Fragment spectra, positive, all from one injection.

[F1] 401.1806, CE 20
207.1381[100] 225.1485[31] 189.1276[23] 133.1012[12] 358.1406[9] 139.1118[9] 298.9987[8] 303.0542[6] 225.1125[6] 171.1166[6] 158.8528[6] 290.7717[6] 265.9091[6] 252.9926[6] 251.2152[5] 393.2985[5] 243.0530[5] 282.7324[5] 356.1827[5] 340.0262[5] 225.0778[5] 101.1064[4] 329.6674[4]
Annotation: Composition C19H29O9+; not identified further.

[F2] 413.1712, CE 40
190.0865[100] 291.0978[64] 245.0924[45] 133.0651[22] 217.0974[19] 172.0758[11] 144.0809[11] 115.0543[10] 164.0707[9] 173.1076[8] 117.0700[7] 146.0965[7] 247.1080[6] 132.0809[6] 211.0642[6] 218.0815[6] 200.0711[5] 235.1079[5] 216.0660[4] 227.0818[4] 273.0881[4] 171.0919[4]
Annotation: Assigned ions: 291.0978 C14H15N2O5+, 245.0924 C13H13N2O3+, 190.0865 C11H12NO2+. Likely formula C22H24N2O6 ([M+H]+, ion C22H25N2O6+). Likely class: Carboxylic acids and derivatives.
Structure candidates for C22H24N2O6 [M+H]+, most likely first: 0.19 O=C(O)CN1C(=O)C(NC(CC(O)c2ccccc2)C(=O)O)CCc2ccccc21 (in silico) | 0.81 something else

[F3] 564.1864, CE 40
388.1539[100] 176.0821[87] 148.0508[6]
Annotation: Likely formula C25H30ClN5O8 ([M+H]+, ion C25H31ClN5O8+). Likely class: Diazinanes.
Structure candidates for C25H30ClN5O8 [M+H]+, most likely first: 0.21 O=C(O)C1OC(Oc2ccc(N3CCN(CCCn4nc5ccccn5c4=O)CC3)cc2Cl)C(O)C(O)C1O (in silico) | 0.79 something else

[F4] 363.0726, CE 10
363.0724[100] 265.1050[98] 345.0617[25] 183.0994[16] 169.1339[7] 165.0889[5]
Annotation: Likely formula C12H20O9S ([M+Na]+, ion C12H20NaO9S+).

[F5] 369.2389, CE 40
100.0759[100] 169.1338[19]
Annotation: Best ion formula, uncertain: C19H33N2O5+.

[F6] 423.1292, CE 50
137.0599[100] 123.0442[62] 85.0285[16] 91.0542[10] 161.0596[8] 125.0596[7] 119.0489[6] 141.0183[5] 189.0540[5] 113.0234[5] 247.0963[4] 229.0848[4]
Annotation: Composition C20H23O10+; not identified further.

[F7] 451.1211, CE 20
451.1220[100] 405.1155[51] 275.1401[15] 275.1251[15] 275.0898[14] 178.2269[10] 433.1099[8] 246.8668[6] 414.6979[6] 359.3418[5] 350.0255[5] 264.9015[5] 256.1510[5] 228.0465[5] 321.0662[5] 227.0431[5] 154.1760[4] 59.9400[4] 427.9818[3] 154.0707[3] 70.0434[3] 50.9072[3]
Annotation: Likely formula C19H24O11 ([M+Na]+, ion C19H24NaO11+). This ion alone may not settle the call.

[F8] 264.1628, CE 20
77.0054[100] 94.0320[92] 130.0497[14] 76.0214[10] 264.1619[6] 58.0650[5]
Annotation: Formula C12H25NO3S ([M+H]+), rings plus double bonds: 1. No structure assigned.

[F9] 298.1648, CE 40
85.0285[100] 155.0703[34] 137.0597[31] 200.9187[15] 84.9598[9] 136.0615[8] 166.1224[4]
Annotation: Composition C15H24NO5+; not identified further. Likely class: Fatty Acyls.

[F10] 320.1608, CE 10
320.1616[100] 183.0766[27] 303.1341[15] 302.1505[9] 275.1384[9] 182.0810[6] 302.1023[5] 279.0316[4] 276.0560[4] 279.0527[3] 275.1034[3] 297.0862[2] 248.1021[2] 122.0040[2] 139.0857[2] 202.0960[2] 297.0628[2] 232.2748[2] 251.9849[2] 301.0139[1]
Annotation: Main product ions: 303.1341 C16H19N2O4+, 302.1505 C16H20N3O3+, 183.0766 C8H11N2O3+, 182.0810 C9H12NO3+. Composition C16H22N3O4+; not identified further.

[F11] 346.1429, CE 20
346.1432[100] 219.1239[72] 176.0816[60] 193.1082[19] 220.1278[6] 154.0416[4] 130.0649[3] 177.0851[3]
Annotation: Likely formula C17H20ClN5O ([M+H]+, ion C17H21ClN5O+). Likely class: Triazines.
Structure candidates for C17H20ClN5O [M+H]+, most likely first: 0.49 O=c1n(CCCNCCNc2cccc(Cl)c2)nc2ccccn12 | 0.03 O=c1n(CCCNCCNc2ccc(Cl)cc2)nc2ccccn12 (in silico) | 0.48 something else

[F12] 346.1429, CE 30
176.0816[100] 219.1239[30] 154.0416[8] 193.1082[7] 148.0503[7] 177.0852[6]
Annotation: Likely formula C17H20ClN5O ([M+H]+, ion C17H21ClN5O+). Likely class: Triazines.
Structure candidates for C17H20ClN5O [M+H]+, most likely first: 0.49 O=c1n(CCCNCCNc2cccc(Cl)c2)nc2ccccn12 | 0.03 O=c1n(CCCNCCNc2ccc(Cl)cc2)nc2ccccn12 (in silico) | 0.48 something else

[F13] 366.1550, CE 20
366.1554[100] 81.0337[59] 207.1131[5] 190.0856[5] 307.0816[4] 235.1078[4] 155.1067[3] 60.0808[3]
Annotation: Fragments: 307.0816 C15H15O7+, 190.0856 C11H12NO2+, 155.1067 C9H15O2+, 81.0337 C5H5O+. Composition C18H24NO7+; not identified further.

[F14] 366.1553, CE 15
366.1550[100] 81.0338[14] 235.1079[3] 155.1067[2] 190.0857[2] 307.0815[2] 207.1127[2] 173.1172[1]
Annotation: Fragment formulas: 307.0815 C15H15O7+, 190.0857 C11H12NO2+, 155.1067 C9H15O2+, 81.0338 C5H5O+. Composition C18H24NO7+; not identified further.

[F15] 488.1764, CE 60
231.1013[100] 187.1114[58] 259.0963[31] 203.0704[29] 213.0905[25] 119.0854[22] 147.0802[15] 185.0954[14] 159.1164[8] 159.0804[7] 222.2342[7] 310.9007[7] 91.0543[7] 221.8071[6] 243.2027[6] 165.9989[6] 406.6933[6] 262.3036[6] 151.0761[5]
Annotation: Assigned ions: 259.0963 C15H15O4+, 231.1013 C14H15O3+, 203.0704 C12H11O3+, 187.1114 C13H15O+. Likely formula C21H26O12 ([M+NH4]+, ion C21H30NO12+).

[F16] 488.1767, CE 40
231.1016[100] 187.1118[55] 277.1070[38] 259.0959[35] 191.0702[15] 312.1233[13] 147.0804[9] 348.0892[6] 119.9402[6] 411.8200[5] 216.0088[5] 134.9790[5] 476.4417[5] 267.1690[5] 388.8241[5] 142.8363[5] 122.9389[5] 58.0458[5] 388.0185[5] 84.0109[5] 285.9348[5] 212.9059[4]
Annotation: Likely formula C21H26O12 ([M+NH4]+, ion C21H30NO12+).

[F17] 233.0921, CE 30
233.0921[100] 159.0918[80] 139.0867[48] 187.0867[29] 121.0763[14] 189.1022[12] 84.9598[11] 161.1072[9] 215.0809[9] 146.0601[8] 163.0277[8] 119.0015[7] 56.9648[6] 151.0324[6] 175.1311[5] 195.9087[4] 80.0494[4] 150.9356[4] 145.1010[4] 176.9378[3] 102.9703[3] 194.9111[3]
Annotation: Peaks explained: 189.1022 C11H13N2O+, 187.0867 C11H11N2O+, 159.0918 C10H11N2+, 121.0763 C7H9N2+. Likely formula C12H12N2O3 ([M+H]+, ion C12H13N2O3+). Likely class: Furans.

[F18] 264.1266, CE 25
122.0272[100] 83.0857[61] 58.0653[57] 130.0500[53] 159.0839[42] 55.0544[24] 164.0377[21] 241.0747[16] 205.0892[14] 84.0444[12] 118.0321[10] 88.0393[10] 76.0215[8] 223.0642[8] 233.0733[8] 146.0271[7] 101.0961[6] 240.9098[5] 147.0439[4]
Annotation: Likely formula C11H21NO4S ([M+H]+, ion C11H22NO4S+). Likely class: Carboxylic acids and derivatives.

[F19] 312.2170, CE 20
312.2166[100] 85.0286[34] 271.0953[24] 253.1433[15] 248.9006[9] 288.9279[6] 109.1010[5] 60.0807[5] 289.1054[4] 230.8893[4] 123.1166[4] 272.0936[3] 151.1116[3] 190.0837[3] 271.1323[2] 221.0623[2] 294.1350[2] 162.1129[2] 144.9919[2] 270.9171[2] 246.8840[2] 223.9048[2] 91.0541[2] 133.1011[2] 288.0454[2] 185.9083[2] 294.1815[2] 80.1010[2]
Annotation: CAR 10:2, C17H29NO4, [M+H]+; acylcarnitine by its class-specific fragments.

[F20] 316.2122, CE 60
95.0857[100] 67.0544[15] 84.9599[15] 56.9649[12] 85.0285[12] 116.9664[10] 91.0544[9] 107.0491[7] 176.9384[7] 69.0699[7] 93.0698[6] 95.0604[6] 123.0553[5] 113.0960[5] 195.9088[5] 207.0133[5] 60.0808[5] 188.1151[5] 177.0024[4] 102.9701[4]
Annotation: Composition C16H30NO5+; not identified further.

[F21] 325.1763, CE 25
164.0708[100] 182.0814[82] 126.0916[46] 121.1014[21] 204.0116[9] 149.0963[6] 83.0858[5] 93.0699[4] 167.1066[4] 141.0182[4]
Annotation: Composition C16H25N2O5+; not identified further.

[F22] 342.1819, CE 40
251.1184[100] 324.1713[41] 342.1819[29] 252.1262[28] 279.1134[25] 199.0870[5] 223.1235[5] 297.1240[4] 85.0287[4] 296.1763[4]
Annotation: Likely formula C19H23N3O3 ([M+H]+, ion C19H24N3O3+). Likely class: Azoles.

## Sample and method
Organism listed for the study: Homo sapiens
Project: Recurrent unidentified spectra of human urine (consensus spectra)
